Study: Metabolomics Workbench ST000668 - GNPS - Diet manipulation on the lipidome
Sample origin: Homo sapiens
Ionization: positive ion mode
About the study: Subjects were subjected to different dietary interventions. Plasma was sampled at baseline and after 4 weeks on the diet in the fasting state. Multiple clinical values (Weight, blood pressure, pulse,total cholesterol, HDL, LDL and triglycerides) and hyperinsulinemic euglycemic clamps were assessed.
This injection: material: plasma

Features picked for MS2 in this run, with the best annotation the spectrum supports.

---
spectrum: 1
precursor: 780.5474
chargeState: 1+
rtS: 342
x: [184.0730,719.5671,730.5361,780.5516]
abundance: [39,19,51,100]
assignment: ["C5H15NO4P+",null,"C40H77NO8P+","C44H79NO8P+ precursor"]
-> phosphatidylcholine; PC 36:5; C44H78NO8P; [M+H]+. Only the total of carbons and double bonds is known.

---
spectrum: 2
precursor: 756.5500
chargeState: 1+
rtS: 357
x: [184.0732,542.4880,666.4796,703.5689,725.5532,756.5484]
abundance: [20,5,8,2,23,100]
assignment: ["C5H15NO4P+",null,"C38H69NO6P+",null,null,"C42H79NO8P+ precursor"]
-> Lipid: PC 34:3 (C42H78NO8P, [M+H]+).

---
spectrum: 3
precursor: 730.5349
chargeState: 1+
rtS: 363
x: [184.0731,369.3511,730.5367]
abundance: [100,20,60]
assignment: ["C5H15NO4P+","C27H45+","C40H77NO8P+ precursor"]
-> [M+H]+ of PC 32:2, C40H76NO8P (rule-based lipid annotation). Sum composition; the individual chains are not resolved.

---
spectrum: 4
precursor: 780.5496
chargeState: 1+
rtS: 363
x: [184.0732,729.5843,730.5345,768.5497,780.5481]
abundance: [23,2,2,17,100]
assignment: ["C5H15NO4P+",null,"C40H77NO8P+",null,"C44H79NO8P+ precursor"]
-> Fragments are those of a phosphatidylcholine. Mass fits PC 36:5, C44H78NO8P, as [M+H]+.

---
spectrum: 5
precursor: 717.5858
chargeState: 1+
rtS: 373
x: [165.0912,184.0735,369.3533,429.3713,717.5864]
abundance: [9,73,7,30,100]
assignment: ["C10H13O2+","C5H15NO4P+","C27H45+",null,"C40H82N2O6P+ precursor"]
-> [M+H]+ of SM 35:1;O2, C40H81N2O6P (rule-based lipid annotation). Only the total of carbons and double bonds is known.

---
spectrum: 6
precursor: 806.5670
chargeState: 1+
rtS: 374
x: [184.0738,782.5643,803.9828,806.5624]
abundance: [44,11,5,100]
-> Lipid: PC 38:6 (C46H80NO8P, [M+H]+). Only the total of carbons and double bonds is known.

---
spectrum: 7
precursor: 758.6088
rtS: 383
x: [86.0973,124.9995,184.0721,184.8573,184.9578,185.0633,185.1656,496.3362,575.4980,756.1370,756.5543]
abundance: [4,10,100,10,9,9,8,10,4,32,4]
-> Unassigned.

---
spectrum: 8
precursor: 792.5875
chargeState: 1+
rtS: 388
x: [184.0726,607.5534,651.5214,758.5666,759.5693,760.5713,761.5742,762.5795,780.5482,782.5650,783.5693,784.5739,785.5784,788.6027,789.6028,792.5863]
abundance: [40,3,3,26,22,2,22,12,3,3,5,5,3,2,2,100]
assignment: ["C5H15NO4P+",null,null,null,null,null,null,"C45H81NO6P+",null,null,null,null,null,null,null,"C46H83NO7P+ precursor"]
-> ether phosphatidylcholine; PC O-38:6; C46H82NO7P; [M+H]+.

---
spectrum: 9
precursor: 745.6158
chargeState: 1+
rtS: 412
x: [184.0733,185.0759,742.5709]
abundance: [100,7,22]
assignment: ["C5H15NO4P+",null,null]
-> sphingomyelin; SM 37:1;O2; C42H85N2O6P; [M+H]+.

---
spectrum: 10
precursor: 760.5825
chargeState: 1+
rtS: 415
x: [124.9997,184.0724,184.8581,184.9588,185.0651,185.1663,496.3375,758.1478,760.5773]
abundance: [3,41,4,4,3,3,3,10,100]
assignment: ["C2H6O4P+","C5H15NO4P+",null,null,null,null,"C24H51NO7P+",null,"C42H83NO8P+ precursor"]
-> [M+H]+ of PC 34:1, C42H82NO8P (rule-based lipid annotation).

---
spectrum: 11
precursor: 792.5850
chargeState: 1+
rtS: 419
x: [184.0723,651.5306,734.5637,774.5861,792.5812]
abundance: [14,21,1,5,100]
assignment: ["C5H15NO4P+",null,null,null,"C46H83NO7P+ precursor"]
-> Level 3: PC O-38:6 | C46H82NO7P | [M+H]+.

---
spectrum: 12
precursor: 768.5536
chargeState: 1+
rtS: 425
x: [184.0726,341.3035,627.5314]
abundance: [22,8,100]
assignment: ["C5H15NO4P+","C21H41O3+","C41H71O4+"]
-> The ion is C43H79NO8P+. Class: Glycerophospholipids. Confidence 0.99.

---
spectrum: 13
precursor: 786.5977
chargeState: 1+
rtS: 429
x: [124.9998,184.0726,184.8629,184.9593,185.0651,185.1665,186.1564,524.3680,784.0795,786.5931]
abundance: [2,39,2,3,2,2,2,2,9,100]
assignment: ["C2H6O4P+","C5H15NO4P+",null,null,null,null,null,"C26H55NO7P+",null,"C44H85NO8P+ precursor"]
-> [M+H]+ of PC 36:2, C44H84NO8P (rule-based lipid annotation). Only the total of carbons and double bonds is known.

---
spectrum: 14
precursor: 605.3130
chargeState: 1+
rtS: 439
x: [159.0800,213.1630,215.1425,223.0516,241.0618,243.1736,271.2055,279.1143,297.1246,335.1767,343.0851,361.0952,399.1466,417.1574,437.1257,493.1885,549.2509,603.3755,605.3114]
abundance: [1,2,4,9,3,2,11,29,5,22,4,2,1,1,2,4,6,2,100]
assignment: ["C11H11O+","C16H21+","C15H19O+","C11H12O3P+",null,"C17H23O+","C19H27O+",null,null,null,null,null,null,null,null,null,null,null,"C33H51O6P2+ precursor"]
-> C33H50O6P2, [M+H]+: Bis (2,4-di-tert-butylphenyl) pentaerythritol diphosphite or an isomer (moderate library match). C1OP(Oc2ccc(C(C)(C)C)cc2C(C)(C)C)OCC12COP(Oc1ccc(C(C)(C)C)cc1C(C)(C)C)OC2

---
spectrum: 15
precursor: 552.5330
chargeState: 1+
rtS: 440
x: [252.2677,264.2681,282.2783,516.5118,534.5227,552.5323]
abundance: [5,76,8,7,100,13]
assignment: ["C17H34N+","C18H34N+","C18H36NO+","C35H66NO+","C35H68NO2+","C35H70NO3+ precursor"]
-> Fragments are those of a ceramide. Mass fits Cer 18:1;O2/17:0, C35H69NO3, as [M+H]+. Double-bond positions are not determined.

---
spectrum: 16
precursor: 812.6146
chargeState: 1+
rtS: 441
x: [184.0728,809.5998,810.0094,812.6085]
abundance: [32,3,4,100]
assignment: ["C5H15NO4P+",null,null,"C46H87NO8P+ precursor"]
-> Lipid: PC 38:3 (C46H86NO8P, [M+H]+).

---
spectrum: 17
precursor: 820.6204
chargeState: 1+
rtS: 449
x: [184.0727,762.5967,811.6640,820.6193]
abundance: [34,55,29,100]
assignment: ["C5H15NO4P+",null,null,"C48H87NO7P+ precursor"]
-> Level 3: PC O-40:6 | C48H86NO7P | [M+H]+.

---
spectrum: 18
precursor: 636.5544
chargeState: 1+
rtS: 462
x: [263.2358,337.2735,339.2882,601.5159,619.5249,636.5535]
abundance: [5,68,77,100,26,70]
assignment: ["C18H31O+","C21H37O3+","C21H39O3+","C39H69O4+","C39H71O5+","C39H74NO5+ precursor"]
-> Head-group and chain ions give diacylglycerol: DG 18:1_18:2, C39H70O5, [M+NH4]+.

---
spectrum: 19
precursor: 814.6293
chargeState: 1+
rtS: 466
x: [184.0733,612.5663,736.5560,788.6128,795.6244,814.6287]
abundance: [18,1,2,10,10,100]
assignment: ["C5H15NO4P+","C41H74NO2+",null,"C44H87NO8P+",null,"C46H89NO8P+ precursor"]
-> Lipid: PC 38:2 (C46H88NO8P, [M+H]+).

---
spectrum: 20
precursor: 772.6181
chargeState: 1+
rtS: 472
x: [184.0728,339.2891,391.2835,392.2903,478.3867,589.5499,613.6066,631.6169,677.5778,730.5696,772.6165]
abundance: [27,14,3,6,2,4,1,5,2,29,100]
assignment: ["C5H15NO4P+","C21H39O3+","C24H39O4+","C20H43NO4P+","C29H52NO4+",null,null,"C39H84O3P+","C39H82O6P+","C41H81NO7P+","C44H87NO7P+ precursor"]
-> [M+H]+ of PC O-36:2, C44H86NO7P (rule-based lipid annotation).
